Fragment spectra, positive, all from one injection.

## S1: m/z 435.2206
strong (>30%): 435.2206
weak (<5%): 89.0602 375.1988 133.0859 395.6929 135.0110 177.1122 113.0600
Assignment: Ion C18H36NaO10+, likely [M+Na]+ of C18H36O10; structure open. This ion alone may not settle the call. Estimated probability 0.93. Eluted at 2.4 min.
Peaks: m/z 89.0602 C4H9O2+; m/z 113.0600 C6H9O2+; m/z 375.1988 C16H32NaO8+ (loss of C2H4O2); m/z 435.2206 C18H36NaO10+ precursor

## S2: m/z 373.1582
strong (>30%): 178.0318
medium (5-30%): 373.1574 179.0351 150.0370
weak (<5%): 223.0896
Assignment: Level 2: Desacetyldiltiazem | C20H24N2O3S | [M+H]+ | CN(C)CCN1C(=O)C(O)C(c2ccc(OC)cc2)Sc2ccccc21. Belongs to Benzothiazepines. Eluted at 3.1 min.
Peaks: m/z 150.0370 C8H8NS+; m/z 178.0318 C9H8NOS+; m/z 223.0896 C11H15N2OS+; m/z 373.1574 C20H25N2O3S+ precursor

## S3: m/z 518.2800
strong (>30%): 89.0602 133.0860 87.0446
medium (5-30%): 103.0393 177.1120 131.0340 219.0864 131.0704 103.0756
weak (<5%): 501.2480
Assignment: Ion C21H44NO13+, likely [M+NH4]+ of C21H40O13; structure open. Estimated probability 0.94. Eluted at 2.6 min.
Peaks: m/z 87.0446 C4H7O2+; m/z 89.0602 C4H9O2+; m/z 103.0393 C4H7O3+; m/z 103.0756 C5H11O2+; m/z 131.0340 C5H7O4+; m/z 131.0704 C6H11O3+; m/z 219.0864 C9H15O6+

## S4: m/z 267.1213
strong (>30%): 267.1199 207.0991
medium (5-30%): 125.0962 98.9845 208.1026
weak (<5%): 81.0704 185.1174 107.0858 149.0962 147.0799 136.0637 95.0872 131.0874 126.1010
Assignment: Ion C12H20NaO5+, likely [M+Na]+ of C12H20O5; structure open. Estimated probability 0.92. Eluted at 3.4 min.
Peaks: m/z 81.0704 C6H9+; m/z 107.0858 C8H11+; m/z 125.0962 C8H13O+; m/z 147.0799 C10H11O+; m/z 149.0962 C10H13O+; m/z 185.1174 C10H17O3+ (loss of C2H3NaO2); m/z 207.0991 C10H16NaO3+ (loss of C2H4O2); m/z 267.1199 C12H20NaO5+ precursor
Ranked candidates for C12H20O5 [M+Na]+: [(3R,5R,6S)-5-acetyloxy-2,4,6-trimethyloxan-3-yl] acetate, CC(=O)OC1C(C)OC(C)C(OC(C)=O)C1C, p=0.09; [(4S,5R)-2-acetyloxy-4,5,6-trimethyloxan-3-yl] acetate, CC(=O)OC1OC(C)C(C)C(C)C1OC(C)=O, p=0.08; CC(=O)OC1C(C)OC(C)C(C)C1OC(C)=O, p=0.06; (4-acetyloxy-3,6-dimethyloxan-2-yl)methyl acetate, CC(=O)OCC1OC(C)CC(OC(C)=O)C1C, p=0.05; CC(=O)OC1OC(C)C(OC(C)=O)C(C)C1C, p=0.05; not listed, p=0.67

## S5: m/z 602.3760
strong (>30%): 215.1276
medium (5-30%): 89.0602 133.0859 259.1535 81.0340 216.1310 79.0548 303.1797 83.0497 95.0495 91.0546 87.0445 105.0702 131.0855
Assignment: Ion C27H56NO13+, likely [M+NH4]+ of C27H52O13; structure open. Estimated probability 0.93. Eluted at 3.4 min.
Peaks: m/z 79.0548 C6H7+; m/z 81.0340 C5H5O+; m/z 83.0497 C5H7O+; m/z 87.0445 C4H7O2+; m/z 89.0602 C4H9O2+; m/z 91.0546 C7H7+; m/z 95.0495 C6H7O+; m/z 105.0702 C8H9+; m/z 131.0855 C10H11+; m/z 215.1276 C11H19O4+; m/z 259.1535 C13H23O5+; m/z 303.1797 C15H27O6+
Ranked candidates for C27H52O13 [M+NH4]+: O=C(O)CCCCCCCC(=O)OCCOCCOCCOCCOCCOCCOCCOCCOCCO (in silico), p=0.15; O=C(CCCCCCCC(=O)OCCOCCOCCOCCOCCO)OCCOCCOCCOCCO (in silico), p=0.07; not listed, p=0.78

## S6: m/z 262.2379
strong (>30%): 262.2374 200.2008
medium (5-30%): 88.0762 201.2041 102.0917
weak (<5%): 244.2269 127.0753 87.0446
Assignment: Ion formula C14H32NO3+; adduct and structure open. Class: Organonitrogen compounds. Estimated probability 1.00. Eluted at 3.0 min.
Peaks: m/z 87.0446 C4H7O2+; m/z 88.0762 C4H10NO+; m/z 102.0917 C5H12NO+; m/z 127.0753 C7H11O2+; m/z 200.2008 C12H26NO+ (loss of C2H6O2); m/z 244.2269 C14H30NO2+ (loss of H2O); m/z 262.2374 C14H32NO3+ precursor

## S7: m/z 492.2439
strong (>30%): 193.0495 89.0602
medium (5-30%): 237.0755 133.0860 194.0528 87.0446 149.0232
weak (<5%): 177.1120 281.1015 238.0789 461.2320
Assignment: Ion C22H38NO11+, likely [M+NH4]+ of C22H34O11; structure open. Class: Benzene and substituted derivatives. Estimated probability 0.94. Eluted at 3.0 min.
Peaks: m/z 87.0446 C4H7O2+; m/z 89.0602 C4H9O2+; m/z 149.0232 C8H5O3+; m/z 193.0495 C10H9O4+; m/z 237.0755 C12H13O5+

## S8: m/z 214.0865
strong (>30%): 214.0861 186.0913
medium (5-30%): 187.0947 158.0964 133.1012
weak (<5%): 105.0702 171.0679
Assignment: Ion formula C13H12NO2+; adduct and structure open. Estimated probability 1.00. Eluted at 2.7 min.
Peaks: m/z 105.0702 C8H9+; m/z 158.0964 C11H12N+ (loss of C2O2); m/z 186.0913 C12H12NO+ (loss of CO); m/z 214.0861 C13H12NO2+ precursor

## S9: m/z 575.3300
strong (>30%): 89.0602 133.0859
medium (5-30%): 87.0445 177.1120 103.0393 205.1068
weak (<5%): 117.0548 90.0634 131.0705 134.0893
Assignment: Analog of HO-PEG13-OH (OCCOCCOCCOCCOCCOCCOCCOCCOCCOCCOCCOCCOCCO); mass difference -16.0313, -CH4. That gives C25H50O14 ([M+H]+). Treat the relationship as a lead only. Eluted at 2.7 min.
Peaks: m/z 87.0445 C4H7O2+; m/z 89.0602 C4H9O2+; m/z 117.0548 C5H9O3+; m/z 131.0705 C6H11O3+; m/z 205.1068 C9H17O5+

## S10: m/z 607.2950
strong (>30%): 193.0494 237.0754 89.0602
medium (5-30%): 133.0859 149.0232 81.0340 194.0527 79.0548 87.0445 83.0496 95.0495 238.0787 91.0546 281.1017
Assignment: Ion formula C28H47O14+; adduct and structure open. Class: Benzene and substituted derivatives. Estimated probability 0.94. Eluted at 3.2 min.
Peaks: m/z 79.0548 C6H7+; m/z 81.0340 C5H5O+; m/z 83.0496 C5H7O+; m/z 87.0445 C4H7O2+; m/z 89.0602 C4H9O2+; m/z 91.0546 C7H7+; m/z 95.0495 C6H7O+; m/z 149.0232 C8H5O3+; m/z 193.0494 C10H9O4+; m/z 237.0754 C12H13O5+; m/z 281.1017 C14H17O6+

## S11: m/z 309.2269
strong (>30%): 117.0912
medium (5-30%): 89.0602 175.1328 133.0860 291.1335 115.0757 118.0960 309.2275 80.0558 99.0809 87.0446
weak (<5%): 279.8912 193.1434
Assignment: Ion C15H33O6+, likely [M+H]+ of C15H32O6; structure open. Estimated probability 0.99. Eluted at 2.8 min.
Peaks: m/z 87.0446 C4H7O2+; m/z 89.0602 C4H9O2+; m/z 99.0809 C6H11O+; m/z 115.0757 C6H11O2+; m/z 117.0912 C6H13O2+; m/z 175.1328 C9H19O3+; m/z 193.1434 C9H21O4+; m/z 309.2275 C15H33O6+ precursor
Ranked candidates for C15H32O6 [M+H]+: OCCCOCCCOCCCOCCCOCCCO, p=0.09; PPG (5), CC(O)COC(C)COC(C)COC(C)COC(C)CO, p=0.04; not listed, p=0.87

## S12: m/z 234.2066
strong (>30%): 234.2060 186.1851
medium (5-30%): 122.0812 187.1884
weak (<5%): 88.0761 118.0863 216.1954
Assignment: Ion formula C12H28NO3+; adduct and structure open. Estimated probability 0.99. Eluted at 3.1 min.
Peaks: m/z 88.0761 C4H10NO+; m/z 118.0863 C5H12NO2+; m/z 122.0812 C4H12NO3+; m/z 186.1851 C11H24NO+ (loss of CH4O2); m/z 216.1954 C12H26NO2+ (loss of H2O); m/z 234.2060 C12H28NO3+ precursor

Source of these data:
Source: Homo sapiens
Acquired on: Q Exactive
Preparation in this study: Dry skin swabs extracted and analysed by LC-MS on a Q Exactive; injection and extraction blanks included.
Clinical group: pre rupture
Material: skin swab, left hip (dry swab)
Time: 2 days since placement
Title: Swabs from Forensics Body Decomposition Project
Tags: Corpse, Swab, Decomposition
